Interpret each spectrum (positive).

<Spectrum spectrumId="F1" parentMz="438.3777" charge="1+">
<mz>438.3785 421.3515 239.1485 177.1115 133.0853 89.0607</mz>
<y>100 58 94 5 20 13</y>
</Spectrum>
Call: Likely formula C23H48O6 ([M+NH4]+, ion C23H52NO6+). Class: Organooxygen compounds. It comes off at 2.2 min.
Ranked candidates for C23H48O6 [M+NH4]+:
2-[2-[2-[2-(2-tridecoxyethoxy)ethoxy]ethoxy]ethoxy]ethanol, CCCCCCCCCCCCCOCCOCCOCCOCCOCCO, p=0.20
CCCCCCCCCCCC(C)OCCOCCOCCOCCOCCO (in silico), p=0.08
CC(C)CC(C)CCCC(C)CCOCCOCCOCCOCCOCCO, p=0.03
something else, p=0.69
Peak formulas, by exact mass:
m/z 438.3785 C23H52NO6+ (precursor)
m/z 421.3515 C23H49O6+ (NH3 lost)
m/z 239.1485 C10H23O6+

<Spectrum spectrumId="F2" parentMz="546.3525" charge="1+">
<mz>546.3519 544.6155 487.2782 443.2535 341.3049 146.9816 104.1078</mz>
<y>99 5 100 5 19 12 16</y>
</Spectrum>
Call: LPC 18:0, C26H54NO7P, [M+Na]+ (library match). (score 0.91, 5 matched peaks). It comes off at 2.3 min.
Peak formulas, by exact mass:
m/z 546.3519 C26H54NNaO7P+ (precursor)
m/z 487.2782 C23H45NaO7P+ (C3H9N lost)
m/z 443.2535 C21H41NaO6P+
m/z 341.3049 C21H41O3+
m/z 146.9816 C2H5NaO4P+
m/z 104.1078 C5H14NO+

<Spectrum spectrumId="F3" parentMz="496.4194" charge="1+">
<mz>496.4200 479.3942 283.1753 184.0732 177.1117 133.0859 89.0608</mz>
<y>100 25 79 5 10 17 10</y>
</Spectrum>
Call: Likely formula C26H54O7 ([M+NH4]+, ion C26H58NO7+). It comes off at 2.5 min.
Ranked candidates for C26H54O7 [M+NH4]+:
3,6,9,12,15,18-Hexaoxadotriacontan-1-ol, CCCCCCCCCCCCCCOCCOCCOCCOCCOCCOCCO, p=0.30
CCCCCCCCCCCCC(C)OCCOCCOCCOCCOCCOCCO (in silico), p=0.07
something else, p=0.63
Peak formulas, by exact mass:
m/z 496.4200 C26H58NO7+ (precursor)
m/z 479.3942 C26H55O7+ (NH3 lost)
m/z 283.1753 C12H27O7+

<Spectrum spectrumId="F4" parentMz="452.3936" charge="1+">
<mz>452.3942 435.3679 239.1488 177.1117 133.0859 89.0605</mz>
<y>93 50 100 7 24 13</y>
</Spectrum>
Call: Likely formula C24H50O6 ([M+NH4]+, ion C24H54NO6+). Class: Organooxygen compounds. It comes off at 2.5 min.
Ranked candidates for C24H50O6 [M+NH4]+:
CCCCCCCCCCCCCCOCCOCCOCCOCCOCCO, p=0.43
CCCCCCCCCCCCC(C)OCCOCCOCCOCCOCCO (in silico), p=0.05
something else, p=0.52
Peak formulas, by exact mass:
m/z 452.3942 C24H54NO6+ (precursor)
m/z 435.3679 C24H51O6+ (NH3 lost)
m/z 239.1488 C10H23O6+

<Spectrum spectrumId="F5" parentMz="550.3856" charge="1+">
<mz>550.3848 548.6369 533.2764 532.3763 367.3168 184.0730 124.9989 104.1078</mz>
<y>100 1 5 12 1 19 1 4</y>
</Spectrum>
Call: LPC 20:1, C28H56NO7P, [M+H]+; lysophosphatidylcholine by its class-specific fragments. It comes off at 2.6 min.
Peak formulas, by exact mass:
m/z 550.3848 C28H57NO7P+ (precursor)
m/z 532.3763 C28H55NO6P+ (H2O lost)
m/z 184.0730 C5H15NO4P+
m/z 124.9989 C2H6O4P+
m/z 104.1078 C5H14NO+

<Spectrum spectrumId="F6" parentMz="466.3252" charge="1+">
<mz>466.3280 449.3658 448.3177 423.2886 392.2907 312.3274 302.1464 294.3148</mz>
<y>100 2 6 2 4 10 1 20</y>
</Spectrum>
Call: Likely formula C23H48NO6P ([M+H]+, ion C23H49NO6P+). Class: Glycerophospholipids. It comes off at 2.9 min.
Peak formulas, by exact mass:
m/z 466.3280 C23H49NO6P+ (precursor)
m/z 448.3177 C23H47NO5P+ (H2O lost)
m/z 423.2886 C21H44O6P+ (C2H5N lost)
m/z 392.2907 C20H43NO4P+ (C3H6O2 lost)
m/z 312.3274 C20H42NO+
m/z 294.3148 C20H40N+

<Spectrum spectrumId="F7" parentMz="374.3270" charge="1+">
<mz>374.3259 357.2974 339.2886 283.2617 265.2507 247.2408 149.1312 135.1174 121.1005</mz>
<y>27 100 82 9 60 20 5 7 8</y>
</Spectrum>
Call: Lipid MG 18:1 (C21H40O4, [M+NH4]+); chains and positions are not fixed. It comes off at 2.9 min.
Peak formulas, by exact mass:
m/z 374.3259 C21H44NO4+ (precursor)
m/z 357.2974 C21H41O4+ (NH3 lost)
m/z 339.2886 C21H39O3+ (H2O + NH3 lost)
m/z 283.2617 C18H35O2+ (C3H9NO2 lost)
m/z 265.2507 C18H33O+
m/z 247.2408 C18H31+
m/z 135.1174 C10H15+
m/z 121.1005 C9H13+

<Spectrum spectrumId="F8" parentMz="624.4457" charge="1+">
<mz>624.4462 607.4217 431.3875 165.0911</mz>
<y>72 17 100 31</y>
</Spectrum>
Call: Likely formula C35H58O8 ([M+NH4]+, ion C35H62NO8+). Class: Prenol lipids. It comes off at 3.3 min.
Ranked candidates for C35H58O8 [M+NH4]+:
Cc1c(C)c2c(c(C)c1OC1OC(C(=O)O)C(O)C(O)C1O)CCC(C)(CCCC(C)CCCC(C)CCCC(C)C)O2 (in silico), p=0.23
something else, p=0.77
Peak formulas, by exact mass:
m/z 624.4462 C35H62NO8+ (precursor)
m/z 607.4217 C35H59O8+ (NH3 lost)
m/z 431.3875 C29H51O2+
m/z 165.0911 C10H13O2+

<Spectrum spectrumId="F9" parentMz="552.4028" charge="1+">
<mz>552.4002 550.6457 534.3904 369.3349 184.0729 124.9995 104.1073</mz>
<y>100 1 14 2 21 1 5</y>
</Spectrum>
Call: [M+H]+ of LPC 20:0, C28H58NO7P (rule-based lipid annotation). The spectrum gives chain length, not branching or attachment site. It comes off at 3.3 min.
Peak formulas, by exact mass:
m/z 552.4002 C28H59NO7P+ (precursor)
m/z 534.3904 C28H57NO6P+ (H2O lost)
m/z 369.3349 C23H45O3+
m/z 184.0729 C5H15NO4P+
m/z 124.9995 C2H6O4P+
m/z 104.1073 C5H14NO+

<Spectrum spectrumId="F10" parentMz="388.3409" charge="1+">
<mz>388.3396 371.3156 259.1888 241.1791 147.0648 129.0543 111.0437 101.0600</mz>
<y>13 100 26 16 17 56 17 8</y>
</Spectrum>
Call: Ion formula C22H46NO4+; adduct and structure open. It comes off at 3.5 min.
Peak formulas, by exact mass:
m/z 388.3396 C22H46NO4+ (precursor)
m/z 371.3156 C22H43O4+ (NH3 lost)
m/z 259.1888 C14H27O4+
m/z 147.0648 C6H11O4+
m/z 129.0543 C6H9O3+
m/z 111.0437 C6H7O2+
m/z 101.0600 C5H9O2+

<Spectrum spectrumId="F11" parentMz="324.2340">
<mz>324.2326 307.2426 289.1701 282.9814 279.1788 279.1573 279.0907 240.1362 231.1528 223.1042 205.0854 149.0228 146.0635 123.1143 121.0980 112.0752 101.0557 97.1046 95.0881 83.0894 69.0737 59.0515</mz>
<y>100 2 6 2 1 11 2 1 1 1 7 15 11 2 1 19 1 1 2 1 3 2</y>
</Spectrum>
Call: No confident match or formula. It comes off at 3.5 min.

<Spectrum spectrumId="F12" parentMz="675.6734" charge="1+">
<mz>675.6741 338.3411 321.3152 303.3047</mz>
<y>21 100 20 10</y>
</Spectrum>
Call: Ion formula C44H87N2O2+; adduct and structure open. It comes off at 4.5 min.
Peak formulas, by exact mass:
m/z 675.6741 C44H87N2O2+ (precursor)
m/z 338.3411 C22H44NO+
m/z 321.3152 C22H41O+
m/z 303.3047 C22H39+

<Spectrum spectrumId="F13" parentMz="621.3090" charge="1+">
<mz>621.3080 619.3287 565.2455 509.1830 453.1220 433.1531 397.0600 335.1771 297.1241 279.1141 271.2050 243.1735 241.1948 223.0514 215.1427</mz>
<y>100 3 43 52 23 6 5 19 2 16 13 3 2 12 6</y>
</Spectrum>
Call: Likely formula C33H50O7P2 ([M+H]+, ion C33H51O7P2+). Class: Benzene and substituted derivatives. It comes off at 4.7 min.
Ranked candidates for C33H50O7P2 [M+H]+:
CC(C)(C)c1ccc(OP2OCC3(CO2)COP(=O)(Oc2ccc(C(C)(C)C)cc2C(C)(C)C)OC3)c(C(C)(C)C)c1, p=0.30
CC(C)(C)c1ccc(OP2(=O)OCC3(CO2)COP(=O)(c2ccc(C(C)(C)C)cc2C(C)(C)C)OC3)c(C(C)(C)C)c1 (in silico), p=0.04
something else, p=0.66
Peak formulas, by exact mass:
m/z 621.3080 C33H51O7P2+ (precursor)
m/z 565.2455 C29H43O7P2+ (C4H8 lost)
m/z 509.1830 C25H35O7P2+
m/z 453.1220 C21H27O7P2+
m/z 433.1531 C19H31O7P2+
m/z 397.0600 C17H19O7P2+
m/z 297.1241 C15H22O4P+
m/z 271.2050 C19H27O+
m/z 243.1735 C17H23O+
m/z 241.1948 C18H25+
m/z 223.0514 C11H12O3P+
m/z 215.1427 C15H19O+

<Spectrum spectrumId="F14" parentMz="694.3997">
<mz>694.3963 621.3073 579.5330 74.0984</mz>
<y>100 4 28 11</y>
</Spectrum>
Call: No annotation. It comes off at 4.8 min.

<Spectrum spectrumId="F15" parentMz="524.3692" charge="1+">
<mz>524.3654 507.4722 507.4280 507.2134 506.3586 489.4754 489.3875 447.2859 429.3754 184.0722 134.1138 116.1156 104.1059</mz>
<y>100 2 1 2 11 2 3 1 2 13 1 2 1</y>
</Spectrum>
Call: lysophosphatidylcholine; LPC 18:0; C26H54NO7P; [M+H]+. It comes off at 5.1 min.
Peak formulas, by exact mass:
m/z 524.3654 C26H55NO7P+ (precursor)
m/z 506.3586 C26H53NO6P+ (H2O lost)
m/z 447.2859 C23H44O6P+ (C3H11NO lost)
m/z 184.0722 C5H15NO4P+
m/z 104.1059 C5H14NO+

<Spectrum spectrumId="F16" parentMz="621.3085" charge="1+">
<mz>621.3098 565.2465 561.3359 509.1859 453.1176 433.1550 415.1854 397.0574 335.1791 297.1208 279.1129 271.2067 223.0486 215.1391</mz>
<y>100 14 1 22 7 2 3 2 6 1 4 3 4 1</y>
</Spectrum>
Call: Likely formula C33H50O7P2 ([M+H]+, ion C33H51O7P2+). It comes off at 5.2 min.
Ranked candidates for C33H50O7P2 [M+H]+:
CC(C)(C)c1ccc(OP2OCC3(CO2)COP(=O)(Oc2ccc(C(C)(C)C)cc2C(C)(C)C)OC3)c(C(C)(C)C)c1, p=0.30
CC(C)(C)c1ccc(OP2(=O)OCC3(CO2)COP(=O)(c2ccc(C(C)(C)C)cc2C(C)(C)C)OC3)c(C(C)(C)C)c1 (in silico), p=0.04
something else, p=0.66
Peak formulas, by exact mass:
m/z 621.3098 C33H51O7P2+ (precursor)
m/z 565.2465 C29H43O7P2+ (C4H8 lost)
m/z 509.1859 C25H35O7P2+
m/z 433.1550 C19H31O7P2+
m/z 397.0574 C17H19O7P2+
m/z 271.2067 C19H27O+
m/z 223.0486 C4H17O6P2+

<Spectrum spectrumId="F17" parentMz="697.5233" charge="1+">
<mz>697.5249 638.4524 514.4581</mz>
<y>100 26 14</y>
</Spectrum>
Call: Lipid SM 32:1;O2 (C37H75N2O6P, [M+Na]+); chains and positions are not fixed. It comes off at 5.2 min.
Peak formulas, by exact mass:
m/z 697.5249 C37H75N2NaO6P+ (precursor)
m/z 638.4524 C34H66NNaO6P+ (C3H9N lost)
m/z 514.4581 C32H61NNaO2+

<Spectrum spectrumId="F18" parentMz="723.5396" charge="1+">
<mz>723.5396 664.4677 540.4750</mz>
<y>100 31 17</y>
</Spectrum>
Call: Likely formula C39H77N2O6P ([M+Na]+, ion C39H77N2NaO6P+). Class: Sphingolipids. It comes off at 5.3 min.
Peak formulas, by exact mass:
m/z 723.5396 C39H77N2NaO6P+ (precursor)
m/z 664.4677 C36H68NNaO6P+ (C3H9N lost)

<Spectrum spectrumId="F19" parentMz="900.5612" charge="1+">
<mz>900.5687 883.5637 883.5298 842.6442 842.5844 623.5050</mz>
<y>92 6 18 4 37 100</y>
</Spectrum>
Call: Level 3: PI 38:6 | C47H79O13P | [M+NH4]+. It comes off at 5.4 min.
Peak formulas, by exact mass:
m/z 900.5687 C47H83NO13P+ (precursor)
m/z 883.5298 C47H80O13P+ (NH3 lost)

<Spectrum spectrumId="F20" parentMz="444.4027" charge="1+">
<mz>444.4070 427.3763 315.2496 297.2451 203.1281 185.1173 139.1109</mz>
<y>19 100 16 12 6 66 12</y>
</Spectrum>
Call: Likely formula C26H50O4 ([M+NH4]+, ion C26H54NO4+). Class: Fatty Acyls. It comes off at 5.5 min.
Ranked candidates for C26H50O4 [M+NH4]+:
Dioctyl sebacate, CCCCCCCCOC(=O)CCCCCCCCC(=O)OCCCCCCCC, p=0.30
bis (2ethylhexyl) sebacate, CCCCC(CC)COC(=O)CCCCCCCCC(=O)OCC(CC)CCCC, p=0.09
bis(6-methylheptyl) decanedioate, CC(C)CCCCCOC(=O)CCCCCCCCC(=O)OCCCCCC(C)C, p=0.07
something else, p=0.54
Peak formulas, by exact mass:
m/z 444.4070 C26H54NO4+ (precursor)
m/z 427.3763 C26H51O4+ (NH3 lost)
m/z 203.1281 C10H19O4+
m/z 185.1173 C10H17O3+
m/z 139.1109 C9H15O+

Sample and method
Source: Mus musculus
Sample metadata: material: plasma; strain: C57BL/6; treatment: high-fat diet; time: 16 weeks of age
Study: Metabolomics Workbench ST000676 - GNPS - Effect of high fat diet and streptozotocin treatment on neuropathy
